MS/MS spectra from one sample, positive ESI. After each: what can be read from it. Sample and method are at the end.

spec = Spectrum(title="F1", z="1+", parent_mz=312.2177, ms2={81.0707: (354, "C6H9+"), 93.0707: (239, "C7H9+"), 121.1018: (368, "C9H13+"), 132.1024: (202, "C6H14NO2+"), 135.1173: (439, "C10H15+"), 145.1017: (421, "C11H13+"), 163.1123: (1000, "C11H15O+"), 180.1389: (863, "C11H18NO+"), 276.1965: (186, "C17H26NO2+"), 294.2072: (780, "C17H28NO3+")})
Assignment: Composition C17H30NO4+; not identified further. Estimated probability 0.99. Retention 762 s.

spec = Spectrum(title="F2", z="1+", parent_mz=329.2443, ms2={84.0815: (361, "C5H10N+"), 98.9848: 548, 126.0918: (1000, "C7H12NO+"), 143.1182: (74, "C7H15N2O+"), 174.9927: 43, 189.1239: (328, "C8H17N2O3+"), 269.1146: 41, 285.0612: 41, 308.8925: 40, 323.1575: 45})
Assignment: Composition C17H33N2O4+; not identified further. This ion alone may not settle the call. Estimated probability 0.93. Retention 763 s.

spec = Spectrum(title="F3", z="1+", parent_mz=349.2379, ms2={81.0707: (1000, "C6H9+"), 95.0862: (774, "C7H11+"), 105.0705: (951, "C8H9+"), 129.0704: (890, "C10H9+"), 143.0859: (823, "C11H11+"), 155.0859: (864, "C12H11+"), 169.1017: (807, "C13H13+"), 181.1017: (823, "C14H13+"), 183.1173: (723, "C14H15+"), 238.1723: (947, "C18H22+•")})
Assignment: Composition C21H33O4+; not identified further. Estimated probability 0.99. Retention 766 s.

spec = Spectrum(title="F4", z="1+", parent_mz=504.2426, ms2={70.0661: (123, "C4H8N+"), 79.0550: (110, "C6H7+"), 107.0494: (179, "C7H7O+"), 132.0120: (416, "C4H6NO2S+"), 173.0968: (258, "C12H13O+"), 183.0810: (455, "C13H11O+"), 186.0591: (288, "C8H12NO2S+"), 228.1061: (1000, "C11H18NO2S+"), 486.2322: (557, "C27H36NO5S+"), 504.2442: (292, "precursor")})
Assignment: Level 4: C27H38NO6S+. Retention 769 s.

spec = Spectrum(title="F5", z="1+", parent_mz=309.1704, ms2={57.0708: (174, "C4H9+"), 73.0293: (27, "C3H5O2+"), 101.0240: (182, "C4H5O3+"), 107.0861: (47, "C8H11+"), 121.1017: (45, "C9H13+"), 153.0917: (59, "C9H13O2+"), 161.0714: 74, 207.1024: (68, "C12H15O3+"), 263.1644: (27, "C16H23O3+"), 309.1704: (1000, "precursor")})
Assignment: Composition C17H25O5+; not identified further. Estimated probability 1.00. Retention 770 s.

spec = Spectrum(title="F6", z="1+", parent_mz=383.2227, ms2={81.0706: (600, "C6H9+"), 91.0550: (562, "C7H7+"), 95.0862: (632, "C7H11+"), 105.0706: (521, "C8H9+"), 117.0705: (631, "C9H9+"), 129.0703: (596, "C10H9+"), 131.0859: (608, "C10H11+"), 347.2012: 504, 365.2121: (639, "C24H29O3+"), 383.2225: (1000, "precursor")})
Assignment: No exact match. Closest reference: Bufarenogin, CC12CCC(O)CC1CCC1C2C(=O)C(O)C2(C)C(c3ccc(=O)oc3)CCC12O ([M+H]+ 417.2272), shifted by -34.0055 (-H2O2). So [M+H]+ of C24H30O4. The scaffold is a hypothesis. Retention 771 s.

spec = Spectrum(title="F7", z="1+", parent_mz=367.2277, ms2={105.0706: (461, "C8H9+"), 117.0705: (326, "C9H9+"), 129.0704: (320, "C10H9+"), 131.0860: (365, "C10H11+"), 133.0653: (359, "C9H9O+"), 155.0860: (333, "C12H11+"), 169.1018: (328, "C13H13+"), 181.1018: (426, "C14H13+"), 349.2172: (693, "C24H29O2+"), 367.2278: (1000, "precursor")})
Assignment: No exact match. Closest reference: Iloprost, CC#CCC(C)C(O)C=CC1C(O)CC2CC(=CCCCC(=O)O)CC21 ([M+H-2H2O]+ 325.2162), shifted by +42.0106 (+C2H2O). Ion formula C24H31O3+. The link is tentative. Retention 772 s.

spec = Spectrum(title="F8", z="1+", parent_mz=386.2658, ms2={81.0707: (350, "C6H9+"), 95.0863: (486, "C7H11+"), 109.1018: (453, "C8H13+"), 133.1018: (298, "C10H13+"), 175.1487: (798, "C13H19+"), 183.1751: (567, "C12H23O+"), 193.1594: (1000, "C13H21O+"), 211.1698: (312, "C13H23O2+"), 368.2318: (305, "C19H32N2O5+•"), 369.2393: (879, "C19H33N2O5+")})
Assignment: Tentative composition C19H36N3O5+. Estimated probability 0.81. Retention 772 s.

spec = Spectrum(title="F9", z="1+", parent_mz=290.1758, ms2={69.0708: (325, "C5H9+"), 91.0550: (236, "C7H7+"), 109.0654: (302, "C7H9O+"), 119.0862: (1000, "C9H11+"), 136.1126: (508, "C9H14N+"), 155.0860: (238, "C12H11+"), 164.1075: (500, "C10H14NO+"), 165.0916: (277, "C10H13O2+"), 169.1018: (389, "C13H13+"), 182.1181: (864, "C10H16NO2+")})
Assignment: Composition C17H24NO3+; not identified further. Estimated probability 0.99. Retention 773 s.

spec = Spectrum(title="F10", z="1+", parent_mz=323.2014, ms2={105.0705: (164, "C8H9+"), 129.0704: (139, "C10H9+"), 131.0859: (145, "C10H11+"), 155.0860: (131, "C12H11+"), 169.1015: (207, "C13H13+"), 183.1173: (149, "C14H15+"), 212.1565: (157, "C16H20+•"), 277.1956: (183, "C21H25+"), 305.1907: (161, "C22H25O+"), 323.2017: (1000, "precursor")})
Assignment: Composition C22H27O2+; not identified further. Estimated probability 0.99. Retention 773 s.

spec = Spectrum(title="F11", z="1+", parent_mz=308.2229, ms2={70.0661: (354, "C4H8N+"), 95.0862: (261, "C7H11+"), 98.0971: (295, "C6H12N+"), 109.0654: (566, "C7H9O+"), 119.0860: (511, "C9H11+"), 133.1015: (244, "C10H13+"), 135.1173: (677, "C10H15+"), 159.1172: (405, "C12H15+"), 177.1280: (1000, "C12H17O+"), 194.1546: (182, "C12H20NO+")})
Assignment: Likely formula C18H29NO3 ([M+H]+, ion C18H30NO3+). Estimated probability 0.91. Retention 776 s.

spec = Spectrum(title="F12", z="1+", parent_mz=305.2119, ms2={81.0706: (271, "C6H9+"), 93.0706: (261, "C7H9+"), 98.9760: 366, 105.0705: (222, "C8H9+"), 107.0862: (341, "C8H11+"), 145.1016: (380, "C11H13+"), 247.1702: (259, "C16H23O2+"), 269.1908: (273, "C19H25O+"), 287.2013: (1000, "C19H27O2+"), 305.2119: (698, "precursor")})
Assignment: Composition C19H29O3+; not identified further. Estimated probability 1.00. Retention 777 s.
Structure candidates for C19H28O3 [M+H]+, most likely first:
- 11-Ketoandrosterone, CC12CC(=O)C3C(CCC4CC(O)CCC43C)C1CCC2=O: 0.23
- 6-Ketodihydrotestosterone, CC12CCC3C(CC(=O)C4CC(=O)CCC43C)C1CCC2O: 0.07
- 3beta-Hydroxy-5alpha-androstane-7,17-dione, CC12CCC3C(C(=O)CC4CC(O)CCC43C)C1CCC2=O: 0.04
- CC12CC(=O)CC1C1CCC3CC(O)CCC3(C)C1C(=O)C2: 0.04
- not listed: 0.62

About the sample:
Species: Bacillus amyloliquefaciens
MS platform: Q Exactive
Preparation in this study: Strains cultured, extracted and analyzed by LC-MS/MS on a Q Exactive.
This injection: strain: GZYCT-4
Dataset: Tiny Earth JGI strains Batch 1
